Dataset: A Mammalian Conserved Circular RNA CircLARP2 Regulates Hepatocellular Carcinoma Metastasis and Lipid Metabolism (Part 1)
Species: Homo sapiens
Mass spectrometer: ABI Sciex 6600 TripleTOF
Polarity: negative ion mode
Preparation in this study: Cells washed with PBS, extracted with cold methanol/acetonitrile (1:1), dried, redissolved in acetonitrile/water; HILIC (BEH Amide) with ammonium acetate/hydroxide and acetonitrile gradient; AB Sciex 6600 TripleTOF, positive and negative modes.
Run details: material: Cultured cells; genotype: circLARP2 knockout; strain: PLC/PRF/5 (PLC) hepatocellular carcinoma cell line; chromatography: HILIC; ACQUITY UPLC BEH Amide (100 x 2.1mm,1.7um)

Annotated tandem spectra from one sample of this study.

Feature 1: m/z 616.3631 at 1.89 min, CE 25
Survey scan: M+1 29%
mz 149.115 abund 188, mz 215.125 abund 377, mz 331.264 abund 1000 = C22H35O2-, mz 509.959 abund 173, mz 548.289 abund 245,
mz 556.342 abund 728 = C29H51NO7P- (loss of C2H4O2), mz 583.190 abund 177
-> Fragments are those of a lysophosphatidylcholine. Mass fits LPC 22:4, C30H54NO7P, as [M+HCOO]-.

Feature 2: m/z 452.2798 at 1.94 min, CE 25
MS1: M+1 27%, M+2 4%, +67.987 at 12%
mz 196.038 abund 96 = C5H11NO5P-, mz 255.234 abund 1000 = C16H31O2-, mz 452.280 abund 258 = C21H43NO7P- (precursor)
-> lysophosphatidylethanolamine; LPE 16:0; C21H44NO7P; [M-H]-.

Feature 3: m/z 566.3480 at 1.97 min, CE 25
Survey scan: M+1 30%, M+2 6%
mz 224.070 abund 94 = C7H15NO5P-, mz 281.250 abund 1000 = C18H33O2-, mz 506.327 abund 660 = C25H49NO7P- (loss of C2H4O2)
-> C27H53NO9P-; most likely C26H52NO7P as [M+HCOO]-. No structure assigned. Likely class: Glycerophospholipids. Confidence 0.99.

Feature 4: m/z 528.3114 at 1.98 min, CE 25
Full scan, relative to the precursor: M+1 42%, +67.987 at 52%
mz 98.067 abund 46, mz 128.091 abund 40, mz 186.830 abund 47, mz 196.038 abund 92 = C5H11NO5P-, mz 214.049 abund 51 = C5H13NO6P-,
mz 252.725 abund 42, mz 331.266 abund 1000 = C22H35O2-, mz 528.309 abund 306 = C27H47NO7P- (precursor)
-> [M-H]- of LPE 22:4, C27H48NO7P (rule-based lipid annotation).

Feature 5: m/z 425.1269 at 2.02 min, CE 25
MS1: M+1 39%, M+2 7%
mz 137.035 abund 33 = C6H5N2O2-, mz 168.045 abund 49, mz 215.130 abund 30, mz 257.072 abund 44 = C17H9N2O-, mz 262.087 abund 30,
mz 278.083 abund 39 = C17H12NO3-, mz 287.083 abund 79 = C18H11N2O2-, mz 288.079 abund 277 = C17H10N3O2-, mz 288.938 abund 43, mz 306.089 abund 42 = C17H12N3O3-,
mz 332.068 abund 31, mz 397.120 abund 104, mz 407.117 abund 301 = C24H15N4O3- (loss of H2O), mz 425.127 abund 1000 = C24H17N4O4- (precursor)
-> Formula C24H18N4O4, ion [M-H]-. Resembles C.I. Pigment Red 22 (c1ccccc1NC(=O)c1cc2ccccc2c(N=Nc2cc([N+](=O)[O-])ccc2C)c1O) but not peak for peak; possibly an isomer.

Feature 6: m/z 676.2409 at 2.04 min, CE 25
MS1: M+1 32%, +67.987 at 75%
mz 112.985 abund 331, mz 174.956 abund 210, mz 196.038 abund 93, mz 236.949 abund 77, mz 298.003 abund 146,
mz 325.998 abund 272, mz 411.210 abund 177, mz 467.765 abund 81, mz 562.249 abund 1000, mz 630.237 abund 157 = C29H37FN7O4S2- (loss of CH2O2)
-> Formula only (level 4): ion C30H39FN7O6S2-; adduct uncertain.

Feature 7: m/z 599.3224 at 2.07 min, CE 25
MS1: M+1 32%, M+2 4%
mz 78.958 abund 20, mz 152.995 abund 231 = C3H6O5P-, mz 214.004 abund 17, mz 241.012 abund 200 = C6H10O8P-, mz 283.265 abund 349 = C18H35O2-,
mz 315.049 abund 144 = C9H16O10P-, mz 419.258 abund 77 = C21H40O6P-, mz 539.361 abund 12, mz 599.323 abund 1000 = C27H52O12P- (precursor)
-> lysophosphatidylinositol; LPI 18:0; C27H53O12P; [M-H]-.

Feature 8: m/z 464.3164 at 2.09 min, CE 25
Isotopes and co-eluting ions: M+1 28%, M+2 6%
mz 78.958 abund 73, mz 152.995 abund 18 = C3H6O5P-, mz 168.043 abund 72 = C4H11NO4P-, mz 224.070 abund 242 = C7H15NO5P-, mz 239.238 abund 81 = C16H31O-,
mz 375.233 abund 29, mz 393.243 abund 14 = C19H38O6P- (loss of C4H9N), mz 464.317 abund 1000 = C23H47NO6P- (precursor)
-> The ion is C23H47NO6P-. Confidence 0.99.

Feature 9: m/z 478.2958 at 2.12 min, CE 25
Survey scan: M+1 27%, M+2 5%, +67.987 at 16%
mz 196.038 abund 101 = C5H11NO5P-, mz 281.250 abund 1000 = C18H33O2-, mz 478.296 abund 275 = C23H45NO7P- (precursor)
-> LPE 18:1, C23H46NO7P, [M-H]-; lysophosphatidylethanolamine by its class-specific fragments.

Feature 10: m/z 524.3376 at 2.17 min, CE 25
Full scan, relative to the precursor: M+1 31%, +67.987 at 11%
mz 152.995 abund 99 = C3H6O5P-, mz 224.070 abund 88 = C7H15NO5P-, mz 437.269 abund 88 = C21H42O7P- (loss of C4H9NO), mz 464.316 abund 1000 = C23H47NO6P- (loss of C2H4O2)
-> The ion is C25H51NO8P-. Likely class: Glycerophospholipids. Confidence 1.00.

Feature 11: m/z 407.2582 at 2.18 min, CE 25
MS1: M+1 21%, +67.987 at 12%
mz 78.958 abund 57, mz 110.985 abund 147 = CH4O4P-, mz 167.011 abund 380 = C4H8O5P-, mz 203.984 abund 12, mz 239.238 abund 127 = C16H31O-,
mz 270.888 abund 14, mz 375.232 abund 17 = C19H36O5P- (loss of CH4O), mz 407.258 abund 1000 = C20H40O6P- (precursor)
-> The ion is C20H40O6P-. Confidence 0.95.

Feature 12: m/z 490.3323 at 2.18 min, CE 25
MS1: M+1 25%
mz 78.958 abund 84, mz 152.995 abund 20, mz 168.043 abund 77 = C4H11NO4P-, mz 214.120 abund 43, mz 224.070 abund 285 = C7H15NO5P-,
mz 265.254 abund 69 = C18H33O-, mz 401.247 abund 49 = C21H38O5P- (loss of C4H11NO), mz 490.333 abund 1000 = C25H49NO6P- (precursor)
-> The ion is C25H49NO6P-. Confidence 0.98.

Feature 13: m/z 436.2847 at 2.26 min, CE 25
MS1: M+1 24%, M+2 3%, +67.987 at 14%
mz 78.958 abund 57, mz 140.011 abund 92 = C2H7NO4P-, mz 196.038 abund 249 = C5H11NO5P-, mz 239.239 abund 79 = C16H31O-, mz 375.232 abund 37 = C19H36O5P- (loss of C2H7NO),
mz 436.285 abund 1000 = C21H43NO6P- (precursor)
-> The ion is C21H43NO6P-. Likely class: Glycerophospholipids. Confidence 1.00.

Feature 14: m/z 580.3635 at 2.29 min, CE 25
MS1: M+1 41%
mz 213.954 abund 155, mz 295.265 abund 1000 = C19H35O2-, mz 340.254 abund 71, mz 461.509 abund 76, mz 512.202 abund 85,
mz 520.343 abund 819 = C26H51NO7P- (loss of C2H4O2)
-> Fragments are those of a lysophosphatidylcholine. Mass fits LPC 19:1, C27H54NO7P, as [M+HCOO]-. The chain is known only by its carbons and double bonds.

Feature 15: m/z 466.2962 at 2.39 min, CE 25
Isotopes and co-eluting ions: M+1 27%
mz 196.039 abund 118 = C5H11NO5P-, mz 211.931 abund 60, mz 214.985 abund 125, mz 262.938 abund 104, mz 269.250 abund 1000 = C17H33O2-,
mz 269.279 abund 76, mz 292.859 abund 58
-> Fragments are those of a lysophosphatidylethanolamine. Mass fits LPE 17:0, C22H46NO7P, as [M-H]-.

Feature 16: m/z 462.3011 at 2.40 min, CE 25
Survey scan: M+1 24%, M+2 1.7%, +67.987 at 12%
mz 78.958 abund 62, mz 140.011 abund 100 = C2H7NO4P-, mz 196.038 abund 257 = C5H11NO5P-, mz 265.255 abund 64 = C18H33O-, mz 401.248 abund 43 = C21H38O5P- (loss of C2H7NO),
mz 462.301 abund 1000 = C23H45NO6P- (precursor)
-> The ion is C23H45NO6P-. Likely class: Glycerophospholipids. Confidence 0.99.

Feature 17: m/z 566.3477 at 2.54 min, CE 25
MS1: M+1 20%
mz 170.119 abund 280 = C9H16NO2-, mz 174.956 abund 266, mz 214.768 abund 620, mz 250.897 abund 268, mz 281.250 abund 1000 = C18H33O2-,
mz 294.889 abund 687, mz 304.913 abund 351, mz 506.326 abund 355 = C25H49NO7P- (loss of C2H4O2)
-> [M+HCOO]- of LPC 18:1, C26H52NO7P (rule-based lipid annotation).

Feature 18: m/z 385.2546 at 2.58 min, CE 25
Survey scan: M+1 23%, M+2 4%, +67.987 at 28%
mz 111.056 abund 48, mz 112.985 abund 118, mz 248.905 abund 33, mz 250.254 abund 36, mz 307.277 abund 651 = C19H35N2O- (loss of CH2O2S),
mz 339.267 abund 229 = C19H35N2O3- (loss of CH2S), mz 351.267 abund 1000 = C20H35N2O3- (loss of H2S), mz 385.255 abund 129 = C20H37N2O3S- (precursor)
-> The ion is C20H37N2O3S-. Likely class: Carboxylic acids and derivatives. Confidence 0.97.

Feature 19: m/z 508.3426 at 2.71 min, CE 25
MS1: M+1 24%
mz 174.956 abund 33, mz 224.070 abund 96 = C7H15NO5P-, mz 283.265 abund 1000 = C18H35O2-, mz 304.915 abund 102, mz 508.343 abund 305 = C25H51NO7P- (precursor)
-> The ion is C25H51NO7P-. Confidence 1.00.

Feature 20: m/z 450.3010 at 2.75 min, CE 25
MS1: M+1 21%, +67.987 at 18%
mz 78.958 abund 66 = O3P-, mz 140.011 abund 85, mz 174.956 abund 31, mz 196.038 abund 233 = C5H11NO5P-, mz 216.926 abund 19,
mz 253.255 abund 63 = C17H33O-, mz 269.759 abund 14, mz 304.917 abund 16, mz 389.248 abund 41 = C20H38O5P- (loss of C2H7NO), mz 411.870 abund 16,
mz 450.301 abund 1000 = C22H45NO6P- (precursor)
-> The ion is C22H45NO6P-. Likely class: Glycerophospholipids. Confidence 1.00.

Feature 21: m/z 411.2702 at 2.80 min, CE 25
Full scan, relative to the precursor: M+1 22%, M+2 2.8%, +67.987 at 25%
mz 111.055 abund 79, mz 206.916 abund 41, mz 206.973 abund 42, mz 274.905 abund 73, mz 333.292 abund 688 = C21H37N2O- (loss of CH2O2S),
mz 365.282 abund 165 = C21H37N2O3- (loss of CH2S), mz 377.282 abund 1000 = C22H37N2O3- (loss of H2S), mz 411.269 abund 120 = C22H39N2O3S- (precursor)
-> C22H39N2O3S-; most likely C22H40N2O3S as [M-H]-. No structure assigned. Confidence 0.91.

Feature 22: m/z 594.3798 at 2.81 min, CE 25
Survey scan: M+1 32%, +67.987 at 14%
mz 174.955 abund 47, mz 224.069 abund 72 = C7H15NO5P-, mz 309.281 abund 1000 = C20H37O2-, mz 534.358 abund 753 = C27H53NO7P- (loss of C2H4O2)
-> LPC 20:1, C28H56NO7P, [M+HCOO]-; lysophosphatidylcholine by its class-specific fragments.

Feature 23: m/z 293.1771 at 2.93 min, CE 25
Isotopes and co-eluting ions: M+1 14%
mz 96.960 abund 51, mz 156.998 abund 68, mz 157.012 abund 96, mz 174.956 abund 118, mz 178.933 abund 56,
mz 178.950 abund 114, mz 196.944 abund 70, mz 213.763 abund 160, mz 220.148 abund 201 = C14H20O2-•, mz 221.155 abund 782 = C14H21O2- (loss of C3H4O2),
mz 221.178 abund 72, mz 224.938 abund 435, mz 236.106 abund 1000 = C13H16O4-•, mz 293.180 abund 486 = C17H25O4- (precursor)
-> C17H25O4-; most likely C17H26O4 as [M-H]-. No structure assigned. Confidence 0.98.

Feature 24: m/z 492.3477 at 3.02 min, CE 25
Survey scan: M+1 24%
mz 78.958 abund 61, mz 152.995 abund 16, mz 168.043 abund 46, mz 174.864 abund 10, mz 174.956 abund 30,
mz 224.070 abund 201 = C7H15NO5P-, mz 224.091 abund 8, mz 267.270 abund 49 = C18H35O-, mz 270.298 abund 11, mz 278.915 abund 26,
mz 288.938 abund 75, mz 448.150 abund 15, mz 456.842 abund 12, mz 492.348 abund 1000 = C25H51NO6P- (precursor)
-> The ion is C25H51NO6P-. Confidence 0.97.

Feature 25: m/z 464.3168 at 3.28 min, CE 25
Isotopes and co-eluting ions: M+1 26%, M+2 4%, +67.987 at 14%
mz 78.958 abund 54, mz 140.011 abund 73 = C2H7NO4P-, mz 196.038 abund 225 = C5H11NO5P-, mz 267.270 abund 56 = C18H35O-, mz 403.263 abund 28 = C21H40O5P- (loss of C2H7NO),
mz 464.317 abund 1000 = C23H47NO6P- (precursor)
-> The ion is C23H47NO6P-. Likely class: Glycerophospholipids. Confidence 1.00.

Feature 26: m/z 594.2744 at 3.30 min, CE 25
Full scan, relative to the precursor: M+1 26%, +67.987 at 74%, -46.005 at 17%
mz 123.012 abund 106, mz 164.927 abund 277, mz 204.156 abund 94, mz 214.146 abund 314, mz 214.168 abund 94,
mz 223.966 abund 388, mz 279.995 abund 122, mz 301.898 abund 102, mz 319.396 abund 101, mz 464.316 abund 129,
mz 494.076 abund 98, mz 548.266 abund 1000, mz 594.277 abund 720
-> Unknown.

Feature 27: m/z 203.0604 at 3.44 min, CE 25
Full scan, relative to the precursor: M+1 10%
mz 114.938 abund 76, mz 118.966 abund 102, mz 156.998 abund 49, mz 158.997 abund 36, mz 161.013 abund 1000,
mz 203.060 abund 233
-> Unknown.

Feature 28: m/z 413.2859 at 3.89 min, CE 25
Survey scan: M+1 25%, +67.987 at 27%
mz 111.056 abund 86, mz 115.920 abund 80, mz 208.914 abund 33, mz 266.286 abund 39, mz 276.920 abund 59,
mz 278.286 abund 34, mz 301.905 abund 59, mz 335.308 abund 619 = C21H39N2O- (loss of CH2O2S), mz 367.298 abund 215 = C21H39N2O3- (loss of CH2S), mz 379.298 abund 1000 = C22H39N2O3- (loss of H2S),
mz 413.284 abund 150 = C22H41N2O3S- (precursor)
-> C22H41N2O3S-; most likely C22H42N2O3S as [M-H]-. No structure assigned. Likely class: Carboxylic acids and derivatives. Confidence 0.95.

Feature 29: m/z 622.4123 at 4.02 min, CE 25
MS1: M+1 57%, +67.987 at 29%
mz 174.956 abund 248, mz 214.967 abund 247, mz 224.071 abund 131 = C7H15NO5P-, mz 288.940 abund 134, mz 301.903 abund 141,
mz 304.914 abund 239, mz 337.312 abund 1000 = C22H41O2-, mz 387.195 abund 141, mz 476.257 abund 166 = C23H41O8P-•, mz 562.391 abund 700 = C29H57NO7P- (loss of C2H4O2)
-> LPC 22:1, C30H60NO7P, [M+HCOO]-; lysophosphatidylcholine by its class-specific fragments.

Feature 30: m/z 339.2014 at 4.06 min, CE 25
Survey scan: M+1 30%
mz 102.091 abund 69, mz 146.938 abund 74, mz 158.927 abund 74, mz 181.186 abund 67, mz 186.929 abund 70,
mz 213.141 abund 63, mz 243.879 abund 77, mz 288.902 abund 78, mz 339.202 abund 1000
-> Not annotated.

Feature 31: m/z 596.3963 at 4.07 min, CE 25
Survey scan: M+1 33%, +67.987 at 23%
mz 82.930 abund 167, mz 175.889 abund 167, mz 214.260 abund 564, mz 301.941 abund 225, mz 311.297 abund 923 = C20H39O2-,
mz 502.454 abund 163, mz 536.374 abund 1000 = C27H55NO7P- (loss of C2H4O2)
-> Fragments are those of a lysophosphatidylcholine. Mass fits LPC 20:0, C28H58NO7P, as [M+HCOO]-.

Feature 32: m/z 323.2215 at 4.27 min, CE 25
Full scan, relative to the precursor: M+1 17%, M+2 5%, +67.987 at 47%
mz 102.956 abund 46, mz 174.956 abund 79, mz 186.929 abund 107, mz 186.940 abund 128, mz 254.925 abund 109,
mz 255.234 abund 1000 = C16H31O2- (loss of CHNaO2), mz 323.221 abund 346 = C17H32NaO4- (precursor)
-> The ion is C17H32NaO4-. This ion alone may not settle the call. Confidence 0.92.

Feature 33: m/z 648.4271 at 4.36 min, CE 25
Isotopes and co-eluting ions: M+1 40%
mz 144.821 abund 218, mz 214.093 abund 400, mz 301.940 abund 319, mz 341.103 abund 208, mz 363.328 abund 1000 = C24H43O2-,
mz 375.060 abund 224, mz 588.408 abund 682
-> Fragments are those of a lysophosphatidylcholine. Mass fits LPC 24:2, C32H62NO7P, as [M+HCOO]-.
